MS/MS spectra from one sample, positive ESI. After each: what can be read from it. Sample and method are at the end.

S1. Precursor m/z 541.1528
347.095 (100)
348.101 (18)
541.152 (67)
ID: Likely formula C22H30O14 ([M+Na]+, ion C22H30NaO14+). Confidence 0.98. Retention 2.7 min.

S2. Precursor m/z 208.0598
104.049 (17) <C7H6N+>
105.034 (9) <C7H5O+>
105.057 (12)
120.043 (13) <C7H6NO+>
132.044 (83) <C8H6NO+>
133.052 (100)
134.057 (6)
148.038 (30) <C8H6NO2+>
149.046 (8)
159.030 (11)
160.039 (19) <C9H6NO2+>
177.040 (6)
ID: The ion is C10H10NO4+. Class: Indoles and derivatives. Confidence 1.00. Retention 2.8 min.

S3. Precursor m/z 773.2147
287.055 (100) <C15H11O6+>
288.058 (16)
449.108 (61) <C21H21O11+>
450.112 (15)
611.161 (17) <C27H31O16+>
612.164 (5)
ID: The ion is C33H41O21+. Class: Flavonoids. Confidence 1.00. Retention 2.9 min.

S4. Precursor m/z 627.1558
303.049 (100) <C15H11O7+>
304.054 (15)
465.103 (7) <C21H21O12+>
624.033 (13)
ID: The ion is C27H31O17+. Class: Flavonoids. Confidence 0.99. Retention 3.1 min.
Possible structures (probability): Delphinidin 3,5-diglucoside, OCC1OC(Oc2cc3c(OC4OC(CO)C(O)C(O)C4O)cc(O)cc3[o+]c2-c2cc(O)c(O)c(O)c2)C(O)C(O)C1O as [M]+: 18%; q-Gal-glu, O=c1c(OC2OC(CO)C(O)C(O)C2O)c(-c2ccc(O)c(O)c2)oc2cc(OC3OC(CO)C(O)C(O)C3O)cc(O)c12 as [M+H]+: 8%; other: 74%

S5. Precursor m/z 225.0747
91.054 (46) <C7H7+>
118.040 (23)
119.048 (66) <C8H7O+>
121.028 (11) <C7H5O2+>
129.039 (12)
132.018 (21)
133.027 (9) <C8H5O2+>
135.043 (11) <C8H7O2+>
136.052 (19)
146.033 (11)
147.043 (100) <C9H7O2+>
149.022 (72) <C8H5O3+>
164.045 (29)
175.039 (58) <C10H7O3+>
177.019 (17) <C9H5O4+>
179.069 (23) <C10H11O3+>
192.041 (50)
207.065 (24) <C11H11O4+>
ID: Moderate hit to Sinapic acid, COc1cc(C=CC(=O)O)cc(OC)c1O; C11H12O5 as [M+H]+. The formula is firmer than the structure. Class: Phenylpropanoids and polyketides / Cinnamic acids and derivatives. Retention 3.1 min.

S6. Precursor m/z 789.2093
145.050 (4) <C6H9O4+>
303.049 (100) <C15H11O7+>
304.052 (17)
465.105 (22) <C21H21O12+>
466.110 (8)
ID: The ion is C33H41O22+. Class: Flavonoids. Confidence 0.99. Retention 3.2 min.

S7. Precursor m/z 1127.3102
163.038 (13) <C9H7O3+>
177.054 (100) <C10H9O3+>
178.057 (9)
303.049 (40) <C15H11O7+>
304.052 (6)
317.065 (9) <C16H13O7+>
321.097 (18) <C16H17O7+>
325.092 (9) <C15H17O8+>
339.107 (53) <C16H19O8+>
340.111 (10)
465.102 (6) <C21H21O12+>
501.161 (26)
502.166 (6)
ID: The ion is C49H59O30+. Class: Flavonoids. Confidence 0.97. Retention 3.2 min.

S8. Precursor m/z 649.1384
127.038 (5)
145.048 (5)
237.027 (6)
303.048 (19)
304.053 (4)
325.030 (5) <C15H10NaO7+>
347.094 (96)
348.098 (14)
363.060 (7)
381.070 (11)
395.029 (8)
487.084 (18) <C21H20NaO12+>
488.089 (4)
521.059 (5) <C22H17O15+>
649.137 (100) <precursor>
ID: Tentative composition C27H30NaO17+. This ion alone may not settle the call. Confidence 0.77. Retention 3.5 min.

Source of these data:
Source given for the study: food metagenome
Acquired on: maXis
Food type: Broccoli_raw
Extract: ethanol
Material: Garden Broccoli from heirloom seeds
Setting: food
Method: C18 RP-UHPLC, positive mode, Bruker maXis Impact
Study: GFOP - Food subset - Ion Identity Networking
